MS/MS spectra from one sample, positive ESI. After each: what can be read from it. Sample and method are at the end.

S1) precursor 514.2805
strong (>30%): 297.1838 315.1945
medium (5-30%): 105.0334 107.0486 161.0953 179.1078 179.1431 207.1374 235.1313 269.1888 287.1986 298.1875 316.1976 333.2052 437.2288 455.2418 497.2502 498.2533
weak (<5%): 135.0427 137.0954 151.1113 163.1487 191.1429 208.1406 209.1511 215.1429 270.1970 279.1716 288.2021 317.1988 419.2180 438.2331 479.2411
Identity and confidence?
Likely formula C29H36O7 ([M+NH4]+, ion C29H40NO7+). Confidence 1.00. It comes off at 209 s.
Assigned peaks: 497.2502 C29H37O7+ (loss of NH3); 479.2411 C29H35O6+ (loss of H2O + NH3); 455.2418 C27H35O6+ (loss of C2H5NO); 437.2288 C27H33O5+ (loss of C2H7NO2); 333.2052 C20H29O4+; 315.1945 C20H27O3+; 297.1838 C20H25O2+; 287.1986 C19H27O2+; 269.1888 C19H25O+; 235.1313 C14H19O3+; 207.1374 C13H19O2+; 179.1431 C12H19O+; 179.1078 C11H15O2+; 161.0953 C11H13O+; 107.0486 C7H7O+; 105.0334 C7H5O+

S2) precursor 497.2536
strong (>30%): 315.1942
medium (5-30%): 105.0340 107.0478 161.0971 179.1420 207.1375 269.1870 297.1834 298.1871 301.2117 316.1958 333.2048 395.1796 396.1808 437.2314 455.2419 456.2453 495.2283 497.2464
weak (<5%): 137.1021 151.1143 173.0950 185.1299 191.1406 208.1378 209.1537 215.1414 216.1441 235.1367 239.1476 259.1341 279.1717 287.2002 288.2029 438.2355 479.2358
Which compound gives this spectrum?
Composition C29H37O7+; not identified further. Confidence 0.99. It comes off at 210 s.
Assigned peaks: 455.2419 C27H35O6+ (loss of C2H2O); 437.2314 C27H33O5+ (loss of C2H4O2); 333.2048 C20H29O4+; 315.1942 C20H27O3+; 297.1834 C20H25O2+; 269.1870 C19H25O+; 215.1414 C15H19O+; 209.1537 C13H21O2+; 207.1375 C13H19O2+; 179.1420 C12H19O+; 161.0971 C11H13O+; 107.0478 C7H7O+; 105.0340 C7H5O+

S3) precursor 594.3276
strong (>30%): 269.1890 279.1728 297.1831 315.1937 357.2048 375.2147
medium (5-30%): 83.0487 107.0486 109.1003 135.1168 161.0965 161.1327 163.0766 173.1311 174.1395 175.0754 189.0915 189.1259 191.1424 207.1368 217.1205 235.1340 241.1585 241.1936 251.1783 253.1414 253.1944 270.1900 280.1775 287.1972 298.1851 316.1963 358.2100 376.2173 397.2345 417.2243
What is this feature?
Likely formula C31H44O10 ([M+NH4]+, ion C31H48NO10+). Confidence 0.98. It comes off at 210 s.
Assigned peaks: 417.2243 C24H33O6+; 397.2345 C25H33O4+; 375.2147 C22H31O5+; 357.2048 C22H29O4+; 315.1937 C20H27O3+; 297.1831 C20H25O2+; 287.1972 C19H27O2+; 279.1728 C20H23O+; 269.1890 C19H25O+; 253.1944 C19H25+; 253.1414 C14H21O4+; 251.1783 C19H23+; 241.1936 C18H25+; 241.1585 C17H21O+; 235.1340 C14H19O3+; 217.1205 C14H17O2+; 207.1368 C13H19O2+; 191.1424 C13H19O+; 189.1259 C13H17O+; 189.0915 C12H13O2+; 175.0754 C11H11O2+; 173.1311 C13H17+; 163.0766 C10H11O2+; 161.1327 C12H17+; 161.0965 C11H13O+; 135.1168 C10H15+; 109.1003 C8H13+; 107.0486 C7H7O+; 83.0487 C5H7O+

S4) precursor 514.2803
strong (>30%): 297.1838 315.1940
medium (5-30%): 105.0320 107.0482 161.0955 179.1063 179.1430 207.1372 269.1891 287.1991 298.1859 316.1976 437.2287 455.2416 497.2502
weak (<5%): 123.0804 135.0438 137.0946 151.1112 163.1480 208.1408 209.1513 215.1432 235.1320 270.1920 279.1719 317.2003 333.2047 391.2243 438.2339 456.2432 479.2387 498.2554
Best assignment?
Likely formula C29H36O7 ([M+NH4]+, ion C29H40NO7+). Confidence 1.00. It comes off at 211 s.
Assigned peaks: 497.2502 C29H37O7+ (loss of NH3); 479.2387 C29H35O6+ (loss of H2O + NH3); 455.2416 C27H35O6+ (loss of C2H5NO); 437.2287 C27H33O5+ (loss of C2H7NO2); 333.2047 C20H29O4+; 315.1940 C20H27O3+; 297.1838 C20H25O2+; 287.1991 C19H27O2+; 279.1719 C20H23O+; 269.1891 C19H25O+; 235.1320 C14H19O3+; 207.1372 C13H19O2+; 179.1430 C12H19O+; 179.1063 C11H15O2+; 161.0955 C11H13O+; 107.0482 C7H7O+; 105.0320 C7H5O+

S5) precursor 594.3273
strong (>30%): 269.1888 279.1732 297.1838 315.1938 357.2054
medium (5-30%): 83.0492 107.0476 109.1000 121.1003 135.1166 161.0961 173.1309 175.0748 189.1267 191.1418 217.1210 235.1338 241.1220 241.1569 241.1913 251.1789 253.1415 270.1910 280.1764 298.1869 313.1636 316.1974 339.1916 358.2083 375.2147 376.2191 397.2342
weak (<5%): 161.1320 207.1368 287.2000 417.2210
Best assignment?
Likely formula C31H44O10 ([M+NH4]+, ion C31H48NO10+). Confidence 0.98. It comes off at 212 s.
Assigned peaks: 397.2342 C25H33O4+; 375.2147 C22H31O5+; 357.2054 C22H29O4+; 339.1916 C22H27O3+; 315.1938 C20H27O3+; 313.1636 C16H25O6+; 297.1838 C20H25O2+; 287.2000 C19H27O2+; 279.1732 C20H23O+; 269.1888 C19H25O+; 253.1415 C14H21O4+; 251.1789 C19H23+; 241.1569 C17H21O+; 241.1220 C16H17O2+; 235.1338 C14H19O3+; 217.1210 C14H17O2+; 207.1368 C13H19O2+; 191.1418 C13H19O+; 189.1267 C13H17O+; 175.0748 C11H11O2+; 173.1309 C13H17+; 161.1320 C12H17+; 161.0961 C11H13O+; 135.1166 C10H15+; 121.1003 C9H13+; 109.1000 C8H13+; 107.0476 C7H7O+; 83.0492 C5H7O+

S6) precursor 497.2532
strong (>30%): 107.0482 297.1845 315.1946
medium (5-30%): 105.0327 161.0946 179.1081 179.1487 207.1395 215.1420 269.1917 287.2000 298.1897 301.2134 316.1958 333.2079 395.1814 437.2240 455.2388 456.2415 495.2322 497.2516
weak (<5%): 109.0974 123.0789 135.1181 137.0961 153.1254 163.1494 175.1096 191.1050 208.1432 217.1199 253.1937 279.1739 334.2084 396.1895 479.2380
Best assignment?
Composition C29H37O7+; not identified further. Confidence 0.99. It comes off at 212 s.
Assigned peaks: 497.2516 C29H37O7+ precursor; 479.2380 C29H35O6+ (loss of H2O); 455.2388 C27H35O6+ (loss of C2H2O); 395.1814 C24H27O5+; 333.2079 C20H29O4+; 315.1946 C20H27O3+; 301.2134 C20H29O2+; 297.1845 C20H25O2+; 287.2000 C19H27O2+; 279.1739 C20H23O+; 269.1917 C19H25O+; 215.1420 C15H19O+; 207.1395 C13H19O2+; 191.1050 C12H15O2+; 179.1081 C11H15O2+; 175.1096 C12H15O+; 161.0946 C11H13O+; 153.1254 C10H17O+; 137.0961 C9H13O+; 107.0482 C7H7O+; 105.0327 C7H5O+

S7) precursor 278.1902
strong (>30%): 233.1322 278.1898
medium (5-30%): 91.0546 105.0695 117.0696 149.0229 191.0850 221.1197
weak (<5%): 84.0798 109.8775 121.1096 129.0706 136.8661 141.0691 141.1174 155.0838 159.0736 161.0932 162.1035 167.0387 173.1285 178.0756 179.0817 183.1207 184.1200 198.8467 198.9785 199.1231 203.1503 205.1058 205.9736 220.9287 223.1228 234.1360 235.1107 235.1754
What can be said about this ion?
Composition C20H24N+; not identified further. Class: Dibenzocycloheptenes. Confidence 1.00. It comes off at 212 s.
Assigned peaks: 278.1898 C20H24N+ precursor; 233.1322 C18H17+ (loss of C2H7N); 191.0850 C15H11+ (loss of C5H13N); 155.0838 C12H11+; 141.0691 C11H9+; 117.0696 C9H9+; 105.0695 C8H9+; 91.0546 C7H7+; 84.0798 C5H10N+

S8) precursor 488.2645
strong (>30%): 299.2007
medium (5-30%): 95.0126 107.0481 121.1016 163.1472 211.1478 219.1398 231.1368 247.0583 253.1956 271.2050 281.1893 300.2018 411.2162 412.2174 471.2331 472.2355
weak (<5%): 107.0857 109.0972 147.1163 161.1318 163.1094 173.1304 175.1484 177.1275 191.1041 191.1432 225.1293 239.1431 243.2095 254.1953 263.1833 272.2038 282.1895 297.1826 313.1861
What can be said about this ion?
Likely formula C27H34O7 ([M+NH4]+, ion C27H38NO7+). Class: Prenol lipids. Confidence 0.99. It comes off at 213 s.
Assigned peaks: 471.2331 C27H35O7+ (loss of NH3); 411.2162 C25H31O5+ (loss of C2H7NO2); 299.2007 C20H27O2+; 297.1826 C20H25O2+; 281.1893 C20H25O+; 271.2050 C19H27O+; 253.1956 C19H25+; 247.0583 C13H11O5+; 239.1431 C17H19O+; 231.1368 C15H19O2+; 219.1398 C14H19O2+; 211.1478 C16H19+; 191.1432 C13H19O+; 177.1275 C12H17O+; 175.1484 C13H19+; 173.1304 C13H17+; 163.1472 C12H19+; 161.1318 C12H17+; 121.1016 C9H13+; 107.0481 C7H7O+; 95.0126 C5H3O2+

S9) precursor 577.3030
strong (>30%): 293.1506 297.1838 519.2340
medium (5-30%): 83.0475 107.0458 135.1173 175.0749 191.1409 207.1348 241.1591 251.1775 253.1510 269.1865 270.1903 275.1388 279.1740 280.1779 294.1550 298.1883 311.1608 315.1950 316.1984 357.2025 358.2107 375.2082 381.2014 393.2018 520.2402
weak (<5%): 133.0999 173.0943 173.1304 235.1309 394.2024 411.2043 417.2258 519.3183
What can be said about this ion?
Composition C31H45O10+; not identified further. Another ion of the same compound would help confirm this. Confidence 0.91. It comes off at 213 s.
Assigned peaks: 417.2258 C24H33O6+; 411.2043 C21H31O8+; 381.2014 C24H29O4+; 357.2025 C22H29O4+; 315.1950 C20H27O3+; 311.1608 C20H23O3+; 297.1838 C20H25O2+; 293.1506 C20H21O2+; 279.1740 C20H23O+; 269.1865 C19H25O+; 251.1775 C19H23+; 241.1591 C17H21O+; 235.1309 C14H19O3+; 191.1409 C13H19O+; 175.0749 C11H11O2+; 173.1304 C13H17+; 173.0943 C12H13O+; 135.1173 C10H15+; 133.0999 C10H13+; 83.0475 C5H7O+

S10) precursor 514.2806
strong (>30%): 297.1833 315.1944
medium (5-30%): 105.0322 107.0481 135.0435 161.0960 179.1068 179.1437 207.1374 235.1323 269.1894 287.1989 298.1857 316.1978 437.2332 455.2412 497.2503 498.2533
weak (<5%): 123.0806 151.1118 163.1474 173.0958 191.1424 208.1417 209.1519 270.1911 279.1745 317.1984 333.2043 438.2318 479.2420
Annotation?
Likely formula C29H36O7 ([M+NH4]+, ion C29H40NO7+). Confidence 1.00. It comes off at 214 s.
Assigned peaks: 497.2503 C29H37O7+ (loss of NH3); 479.2420 C29H35O6+ (loss of H2O + NH3); 455.2412 C27H35O6+ (loss of C2H5NO); 437.2332 C27H33O5+ (loss of C2H7NO2); 333.2043 C20H29O4+; 315.1944 C20H27O3+; 297.1833 C20H25O2+; 287.1989 C19H27O2+; 269.1894 C19H25O+; 235.1323 C14H19O3+; 207.1374 C13H19O2+; 179.1437 C12H19O+; 179.1068 C11H15O2+; 163.1474 C12H19+; 161.0960 C11H13O+; 135.0435 C8H7O2+; 107.0481 C7H7O+; 105.0322 C7H5O+

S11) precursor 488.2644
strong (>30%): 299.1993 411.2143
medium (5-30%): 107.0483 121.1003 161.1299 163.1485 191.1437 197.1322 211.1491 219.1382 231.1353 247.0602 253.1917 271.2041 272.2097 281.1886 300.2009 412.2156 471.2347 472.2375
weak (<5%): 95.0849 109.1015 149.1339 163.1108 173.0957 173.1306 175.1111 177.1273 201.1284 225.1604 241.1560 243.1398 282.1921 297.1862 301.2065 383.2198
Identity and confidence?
Likely formula C27H34O7 ([M+NH4]+, ion C27H38NO7+). Class: Prenol lipids. Confidence 0.98. It comes off at 214 s.
Assigned peaks: 472.2375 C26H34NO7+ (loss of CH4); 471.2347 C27H35O7+ (loss of NH3); 411.2143 C25H31O5+ (loss of C2H7NO2); 383.2198 C24H31O4+; 299.1993 C20H27O2+; 297.1862 C20H25O2+; 281.1886 C20H25O+; 271.2041 C19H27O+; 253.1917 C19H25+; 247.0602 C13H11O5+; 243.1398 C16H19O2+; 231.1353 C15H19O2+; 219.1382 C14H19O2+; 211.1491 C16H19+; 201.1284 C14H17O+; 197.1322 C15H17+; 191.1437 C13H19O+; 177.1273 C12H17O+; 163.1485 C12H19+; 121.1003 C9H13+; 109.1015 C8H13+; 107.0483 C7H7O+

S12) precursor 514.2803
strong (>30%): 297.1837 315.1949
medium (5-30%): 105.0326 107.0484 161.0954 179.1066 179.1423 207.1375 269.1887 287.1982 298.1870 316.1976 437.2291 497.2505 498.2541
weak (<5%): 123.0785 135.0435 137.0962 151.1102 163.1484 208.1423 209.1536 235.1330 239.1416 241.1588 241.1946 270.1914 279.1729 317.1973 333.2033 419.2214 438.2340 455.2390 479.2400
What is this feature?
Likely formula C29H36O7 ([M+NH4]+, ion C29H40NO7+). Confidence 1.00. It comes off at 216 s.
Assigned peaks: 497.2505 C29H37O7+ (loss of NH3); 437.2291 C27H33O5+ (loss of C2H7NO2); 315.1949 C20H27O3+; 297.1837 C20H25O2+; 287.1982 C19H27O2+; 269.1887 C19H25O+; 235.1330 C14H19O3+; 207.1375 C13H19O2+; 179.1423 C12H19O+; 179.1066 C11H15O2+; 161.0954 C11H13O+; 107.0484 C7H7O+; 105.0326 C7H5O+

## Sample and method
Organism: Euphorbia weberbaueri
MS platform: Maxis II q-TOF
Preparation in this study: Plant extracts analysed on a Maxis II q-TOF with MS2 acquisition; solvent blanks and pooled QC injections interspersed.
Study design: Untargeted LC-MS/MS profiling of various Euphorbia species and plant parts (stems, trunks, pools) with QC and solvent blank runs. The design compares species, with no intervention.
Dataset: Various plant parts
MassIVE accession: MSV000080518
